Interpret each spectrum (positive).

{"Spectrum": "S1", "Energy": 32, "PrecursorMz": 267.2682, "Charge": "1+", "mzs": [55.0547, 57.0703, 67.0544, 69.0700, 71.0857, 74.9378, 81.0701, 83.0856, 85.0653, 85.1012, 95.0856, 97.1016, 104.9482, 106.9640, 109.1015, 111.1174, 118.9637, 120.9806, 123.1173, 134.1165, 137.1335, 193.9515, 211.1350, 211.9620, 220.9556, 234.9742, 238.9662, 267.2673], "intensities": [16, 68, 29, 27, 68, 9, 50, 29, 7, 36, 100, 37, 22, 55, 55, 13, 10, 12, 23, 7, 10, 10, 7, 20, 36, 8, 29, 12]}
Composition C18H35O+; not identified further. Class: Fatty Acyls. Eluted at 16.3 min.
Fragment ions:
55.0547 = C4H7+
57.0703 = C4H9+
67.0544 = C5H7+
69.0700 = C5H9+ (loss of C13H26O)
71.0857 = C5H11+ (loss of C13H24O)
81.0701 = C6H9+ (loss of C12H26O)
83.0856 = C6H11+ (loss of C12H24O)
85.0653 = C5H9O+ (loss of C13H26)
85.1012 = C6H13+ (loss of C12H22O)
95.0856 = C7H11+ (loss of C11H24O)
97.1016 = C7H13+ (loss of C11H22O)
109.1015 = C8H13+ (loss of C10H22O)
111.1174 = C8H15+ (loss of C10H20O)
123.1173 = C9H15+ (loss of C9H20O)
137.1335 = C10H17+ (loss of C8H18O)
267.2673 = C18H35O+ precursor

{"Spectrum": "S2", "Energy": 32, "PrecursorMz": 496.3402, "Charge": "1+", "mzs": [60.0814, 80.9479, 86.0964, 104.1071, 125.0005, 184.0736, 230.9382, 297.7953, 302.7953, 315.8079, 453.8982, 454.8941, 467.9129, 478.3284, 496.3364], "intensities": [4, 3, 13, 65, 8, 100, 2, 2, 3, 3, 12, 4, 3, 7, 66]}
Fragments are those of a lysophosphatidylcholine. Mass fits LPC 16:0, C24H50NO7P, as [M+H]+. Eluted at 16.0 min.
Fragment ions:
86.0964 = C5H12N+
104.1071 = C5H14NO+
125.0005 = C2H6O4P+
184.0736 = C5H15NO4P+
478.3284 = C24H49NO6P+ (loss of H2O)
496.3364 = C24H51NO7P+ precursor

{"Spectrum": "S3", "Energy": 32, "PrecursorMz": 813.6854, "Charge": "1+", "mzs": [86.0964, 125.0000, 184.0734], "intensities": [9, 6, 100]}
Lipid: SM 42:2;O2 (C47H93N2O6P, [M+H]+). Only the total of carbons and double bonds is known. Eluted at 16.0 min.
Fragment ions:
86.0964 = C5H12N+
125.0000 = C2H6O4P+
184.0734 = C5H15NO4P+

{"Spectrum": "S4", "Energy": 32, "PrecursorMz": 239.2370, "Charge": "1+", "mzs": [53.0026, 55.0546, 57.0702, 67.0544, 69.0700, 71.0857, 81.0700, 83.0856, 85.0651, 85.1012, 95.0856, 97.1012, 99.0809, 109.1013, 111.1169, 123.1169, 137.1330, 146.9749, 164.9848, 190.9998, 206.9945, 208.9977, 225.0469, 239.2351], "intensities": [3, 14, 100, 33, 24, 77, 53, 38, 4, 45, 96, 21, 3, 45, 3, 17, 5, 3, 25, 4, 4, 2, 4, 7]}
Composition C16H31O+; not identified further. Class: Fatty Acyls. Eluted at 16.1 min.
Fragment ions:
55.0546 = C4H7+ (loss of C12H24O)
57.0702 = C4H9+ (loss of C12H22O)
67.0544 = C5H7+ (loss of C11H24O)
69.0700 = C5H9+ (loss of C11H22O)
71.0857 = C5H11+ (loss of C11H20O)
81.0700 = C6H9+ (loss of C10H22O)
83.0856 = C6H11+ (loss of C10H20O)
85.0651 = C5H9O+ (loss of C11H22)
85.1012 = C6H13+ (loss of C10H18O)
95.0856 = C7H11+ (loss of C9H20O)
97.1012 = C7H13+ (loss of C9H18O)
109.1013 = C8H13+ (loss of C8H18O)
123.1169 = C9H15+ (loss of C7H16O)
137.1330 = C10H17+ (loss of C6H14O)
239.2351 = C16H31O+ precursor

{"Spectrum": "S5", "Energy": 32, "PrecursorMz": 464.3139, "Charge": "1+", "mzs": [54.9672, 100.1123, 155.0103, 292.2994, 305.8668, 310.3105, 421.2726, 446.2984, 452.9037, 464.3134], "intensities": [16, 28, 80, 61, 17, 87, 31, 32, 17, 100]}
Composition C23H47NO6P+; not identified further. Class: Glycerophospholipids. Eluted at 16.3 min.
Fragment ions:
100.1123 = C6H14N+
155.0103 = C3H8O5P+
292.2994 = C20H38N+ (loss of C3H9O6P)
310.3105 = C20H40NO+ (loss of C3H7O5P)
421.2726 = C21H42O6P+ (loss of C2H5N)
464.3134 = C23H47NO6P+ precursor

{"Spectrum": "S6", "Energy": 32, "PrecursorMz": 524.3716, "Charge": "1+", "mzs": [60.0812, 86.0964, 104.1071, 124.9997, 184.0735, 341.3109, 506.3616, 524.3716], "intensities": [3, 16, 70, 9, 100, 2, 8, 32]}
Lipid: LPC 18:0 (C26H54NO7P, [M+H]+). Branching and the place of the chain on the backbone are not determined. Eluted at 16.3 min.
Fragment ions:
86.0964 = C5H12N+
104.1071 = C5H14NO+
124.9997 = C2H6O4P+
184.0735 = C5H15NO4P+
506.3616 = C26H53NO6P+ (loss of H2O)
524.3716 = C26H55NO7P+ precursor

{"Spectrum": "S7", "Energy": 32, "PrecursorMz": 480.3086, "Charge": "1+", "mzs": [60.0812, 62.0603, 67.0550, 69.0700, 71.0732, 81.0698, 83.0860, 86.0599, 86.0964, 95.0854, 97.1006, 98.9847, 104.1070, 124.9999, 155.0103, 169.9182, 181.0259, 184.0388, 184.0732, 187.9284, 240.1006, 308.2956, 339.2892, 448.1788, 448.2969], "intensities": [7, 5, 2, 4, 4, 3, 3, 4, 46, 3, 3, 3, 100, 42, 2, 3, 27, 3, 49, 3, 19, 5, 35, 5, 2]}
Composition C23H47NO7P+; not identified further. Class: Glycerophospholipids. Eluted at 16.0 min.
Fragment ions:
60.0812 = C3H10N+
62.0603 = C2H8NO+
86.0599 = C4H8NO+
86.0964 = C5H12N+
104.1070 = C5H14NO+
124.9999 = C2H6O4P+
181.0259 = C5H10O5P+
184.0732 = C5H15NO4P+
240.1006 = C8H19NO5P+
308.2956 = C20H38NO+ (loss of C3H9O6P)
339.2892 = C21H39O3+ (loss of C2H8NO4P)

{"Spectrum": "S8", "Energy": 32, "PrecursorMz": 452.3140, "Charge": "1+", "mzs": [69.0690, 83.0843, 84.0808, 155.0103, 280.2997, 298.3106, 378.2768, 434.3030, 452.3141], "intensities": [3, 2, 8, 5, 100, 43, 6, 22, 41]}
Lipid LPE O-17:1 (C22H46NO6P, [M+H]+); chains and positions are not fixed. Eluted at 16.3 min.
Fragment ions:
84.0808 = C5H10N+
155.0103 = C3H8O5P+
280.2997 = C19H38N+ (loss of C3H9O6P)
298.3106 = C19H40NO+ (loss of C3H7O5P)
378.2768 = C19H41NO4P+ (loss of C3H6O2)
434.3030 = C22H45NO5P+ (loss of H2O)
452.3141 = C22H47NO6P+ precursor

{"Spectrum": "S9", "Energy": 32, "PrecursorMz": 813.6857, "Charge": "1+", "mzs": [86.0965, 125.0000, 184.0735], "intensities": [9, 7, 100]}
Level 3: SM 42:2;O2 | C47H93N2O6P | [M+H]+. Eluted at 16.1 min.
Fragment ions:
86.0965 = C5H12N+
125.0000 = C2H6O4P+
184.0735 = C5H15NO4P+

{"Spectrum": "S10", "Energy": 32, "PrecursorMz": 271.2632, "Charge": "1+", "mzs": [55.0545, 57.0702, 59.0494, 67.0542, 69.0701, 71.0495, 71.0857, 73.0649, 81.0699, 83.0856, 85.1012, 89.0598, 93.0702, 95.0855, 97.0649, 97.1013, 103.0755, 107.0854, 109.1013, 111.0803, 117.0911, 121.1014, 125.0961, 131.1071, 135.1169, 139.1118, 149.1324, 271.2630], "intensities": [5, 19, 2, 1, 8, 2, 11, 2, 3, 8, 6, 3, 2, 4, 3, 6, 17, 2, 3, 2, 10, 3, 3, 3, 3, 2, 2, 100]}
Ion C17H35O2+, likely [M+H]+ of C17H34O2; structure open. Class: Fatty Acyls. Eluted at 16.1 min.
Possible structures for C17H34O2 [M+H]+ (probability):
Methyl hexadecanoate, CCCCCCCCCCCCCCCC(=O)OC 0.38
other 0.62
Fragment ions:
55.0545 = C4H7+
57.0702 = C4H9+
59.0494 = C3H7O+
67.0542 = C5H7+
69.0701 = C5H9+
71.0495 = C4H7O+
71.0857 = C5H11+
73.0649 = C4H9O+ (loss of C13H26O)
81.0699 = C6H9+ (loss of C11H26O2)
83.0856 = C6H11+ (loss of C11H24O2)
85.1012 = C6H13+ (loss of C11H22O2)
93.0702 = C7H9+ (loss of C10H26O2)
95.0855 = C7H11+ (loss of C10H24O2)
97.0649 = C6H9O+ (loss of C11H26O)
97.1013 = C7H13+ (loss of C10H22O2)
103.0755 = C5H11O2+ (loss of C12H24)
107.0854 = C8H11+ (loss of C9H24O2)
109.1013 = C8H13+ (loss of C9H22O2)
111.0803 = C7H11O+ (loss of C10H24O)
117.0911 = C6H13O2+ (loss of C11H22)
121.1014 = C9H13+ (loss of C8H22O2)
125.0961 = C8H13O+ (loss of C9H22O)
131.1071 = C7H15O2+ (loss of C10H20)
135.1169 = C10H15+ (loss of C7H20O2)
139.1118 = C9H15O+ (loss of C8H20O)
149.1324 = C11H17+ (loss of C6H18O2)
271.2630 = C17H35O2+ precursor

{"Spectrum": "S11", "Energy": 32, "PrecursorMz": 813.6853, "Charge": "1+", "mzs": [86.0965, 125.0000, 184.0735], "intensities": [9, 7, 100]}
Level 3: SM 42:2;O2 | C47H93N2O6P | [M+H]+. Eluted at 15.9 min.
Fragment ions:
86.0965 = C5H12N+
125.0000 = C2H6O4P+
184.0735 = C5H15NO4P+

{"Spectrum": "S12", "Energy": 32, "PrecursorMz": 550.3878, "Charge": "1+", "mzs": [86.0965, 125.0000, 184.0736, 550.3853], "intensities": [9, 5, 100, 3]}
Lipid LPC 20:1 (C28H56NO7P, [M+H]+); chains and positions are not fixed. Eluted at 16.2 min.
Fragment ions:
86.0965 = C5H12N+
125.0000 = C2H6O4P+
184.0736 = C5H15NO4P+
550.3853 = C28H57NO7P+ precursor

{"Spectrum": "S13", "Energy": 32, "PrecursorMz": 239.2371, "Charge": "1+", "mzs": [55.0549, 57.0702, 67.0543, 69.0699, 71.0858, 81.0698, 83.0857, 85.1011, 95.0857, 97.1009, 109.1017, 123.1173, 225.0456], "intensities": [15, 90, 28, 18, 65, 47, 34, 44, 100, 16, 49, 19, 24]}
Composition C16H31O+; not identified further. Class: Fatty Acyls. Eluted at 16.2 min.
Fragment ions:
55.0549 = C4H7+ (loss of C12H24O)
57.0702 = C4H9+ (loss of C12H22O)
67.0543 = C5H7+ (loss of C11H24O)
69.0699 = C5H9+ (loss of C11H22O)
71.0858 = C5H11+ (loss of C11H20O)
81.0698 = C6H9+ (loss of C10H22O)
83.0857 = C6H11+ (loss of C10H20O)
85.1011 = C6H13+ (loss of C10H18O)
95.0857 = C7H11+ (loss of C9H20O)
97.1009 = C7H13+ (loss of C9H18O)
109.1017 = C8H13+ (loss of C8H18O)
123.1173 = C9H15+ (loss of C7H16O)

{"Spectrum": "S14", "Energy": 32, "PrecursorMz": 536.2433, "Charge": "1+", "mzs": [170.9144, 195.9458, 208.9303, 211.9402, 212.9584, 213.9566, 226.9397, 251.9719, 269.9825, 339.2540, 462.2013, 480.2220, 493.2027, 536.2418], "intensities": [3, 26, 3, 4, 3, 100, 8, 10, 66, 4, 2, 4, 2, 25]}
No confident match or formula. Eluted at 16.3 min.

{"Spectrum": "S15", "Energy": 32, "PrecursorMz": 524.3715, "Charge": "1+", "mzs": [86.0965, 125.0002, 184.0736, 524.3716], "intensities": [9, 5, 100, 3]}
Composition C26H55NO7P+; not identified further. Class: Glycerophospholipids. Eluted at 16.1 min.
Fragment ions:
86.0965 = C5H12N+
125.0002 = C2H6O4P+
184.0736 = C5H15NO4P+
524.3716 = C26H55NO7P+ precursor

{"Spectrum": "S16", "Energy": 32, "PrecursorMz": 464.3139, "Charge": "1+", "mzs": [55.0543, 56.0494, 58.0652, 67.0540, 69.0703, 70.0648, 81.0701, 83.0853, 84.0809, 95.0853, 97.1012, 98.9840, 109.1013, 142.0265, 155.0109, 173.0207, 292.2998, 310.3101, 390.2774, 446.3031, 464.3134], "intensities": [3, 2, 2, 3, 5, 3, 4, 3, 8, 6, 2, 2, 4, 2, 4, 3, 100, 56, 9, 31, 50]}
Ion C23H47NO6P+, likely [M+H]+ of C23H46NO6P; structure open. Class: Glycerophospholipids. Eluted at 16.2 min.
Possible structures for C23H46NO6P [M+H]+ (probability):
CCCCCC=CCC=CCCCCCCCCNCCOP(=O)(O)OCC(O)CO (in silico) 0.13
other 0.87
Fragment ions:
69.0703 = C5H9+
81.0701 = C6H9+
84.0809 = C5H10N+
95.0853 = C7H11+
292.2998 = C20H38N+ (loss of C3H9O6P)
310.3101 = C20H40NO+ (loss of C3H7O5P)
390.2774 = C20H41NO4P+ (loss of C3H6O2)
446.3031 = C23H45NO5P+ (loss of H2O)
464.3134 = C23H47NO6P+ precursor

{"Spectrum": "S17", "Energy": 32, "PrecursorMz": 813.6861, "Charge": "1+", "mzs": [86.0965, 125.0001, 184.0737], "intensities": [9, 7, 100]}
sphingomyelin; SM 42:2;O2; C47H93N2O6P; [M+H]+. Eluted at 16.2 min.
Fragment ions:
86.0965 = C5H12N+
125.0001 = C2H6O4P+
184.0737 = C5H15NO4P+

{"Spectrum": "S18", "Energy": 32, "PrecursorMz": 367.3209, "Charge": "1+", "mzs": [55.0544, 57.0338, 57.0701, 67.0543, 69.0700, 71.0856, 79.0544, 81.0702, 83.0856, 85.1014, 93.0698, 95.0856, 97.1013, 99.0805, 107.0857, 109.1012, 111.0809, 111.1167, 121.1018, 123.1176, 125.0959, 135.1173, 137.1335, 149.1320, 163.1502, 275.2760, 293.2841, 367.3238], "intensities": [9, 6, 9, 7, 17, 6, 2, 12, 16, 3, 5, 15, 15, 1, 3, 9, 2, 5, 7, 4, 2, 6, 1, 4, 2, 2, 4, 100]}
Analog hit: MG 16:1 | [M+H-H2O]+ | delta +56.0626 | +C4H8. That gives C23H43O3+. Likely change: C4H8 more (longer chain). Eluted at 16.3 min.
Fragment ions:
55.0544 = C4H7+
57.0338 = C3H5O+
57.0701 = C4H9+
67.0543 = C5H7+
69.0700 = C5H9+
71.0856 = C5H11+
79.0544 = C6H7+
81.0702 = C6H9+
83.0856 = C6H11+
85.1014 = C6H13+
93.0698 = C7H9+
95.0856 = C7H11+
97.1013 = C7H13+
99.0805 = C6H11O+
107.0857 = C8H11+
109.1012 = C8H13+
111.0809 = C7H11O+
111.1167 = C8H15+
121.1018 = C9H13+
123.1176 = C9H15+
125.0959 = C8H13O+
135.1173 = C10H15+
137.1335 = C10H17+
149.1320 = C11H17+
293.2841 = C20H37O+ (loss of C3H6O2)
367.3238 = C23H43O3+ precursor

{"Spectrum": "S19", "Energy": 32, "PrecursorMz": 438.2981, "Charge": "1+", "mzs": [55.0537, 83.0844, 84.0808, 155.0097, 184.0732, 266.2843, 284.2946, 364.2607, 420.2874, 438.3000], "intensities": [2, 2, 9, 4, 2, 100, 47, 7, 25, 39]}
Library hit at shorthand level: LPE O-16:1 | C21H44NO6P | [M+H]+. The chain is known only by its carbons and double bonds. Compound class: ether lysophosphatidylethanolamine. Eluted at 16.0 min.
Fragment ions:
84.0808 = C5H10N+
155.0097 = C3H8O5P+
266.2843 = C18H36N+ (loss of C3H9O6P)
284.2946 = C18H38NO+ (loss of C3H7O5P)
364.2607 = C18H39NO4P+ (loss of C3H6O2)
420.2874 = C21H43NO5P+ (loss of H2O)
438.3000 = C21H45NO6P+ precursor

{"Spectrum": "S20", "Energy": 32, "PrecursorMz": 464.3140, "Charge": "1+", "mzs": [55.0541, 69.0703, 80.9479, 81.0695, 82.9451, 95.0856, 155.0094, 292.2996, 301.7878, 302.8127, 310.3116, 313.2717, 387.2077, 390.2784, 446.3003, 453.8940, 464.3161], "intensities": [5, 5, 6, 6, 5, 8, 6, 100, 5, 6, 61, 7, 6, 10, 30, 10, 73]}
Lipid LPE O-18:2 (C23H46NO6P, [M+H]+); chains and positions are not fixed. Eluted at 16.2 min.
Fragment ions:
55.0541 = C4H7+
69.0703 = C5H9+
81.0695 = C6H9+
95.0856 = C7H11+
292.2996 = C20H38N+ (loss of C3H9O6P)
310.3116 = C20H40NO+ (loss of C3H7O5P)
390.2784 = C20H41NO4P+ (loss of C3H6O2)
464.3161 = C23H47NO6P+ precursor

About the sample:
Source: Homo sapiens
MS platform: Thermo Q Exactive HF-X Orbitrap
Sample: birth outcome: Live birth; material: seminal plasma; clinical group: low semen quality; seminal quality: LSQ; chromatography: Reversed phase; Acquity UPLC HSS T3 C18 (100 x 2.1mm, 1.8um)
Dataset: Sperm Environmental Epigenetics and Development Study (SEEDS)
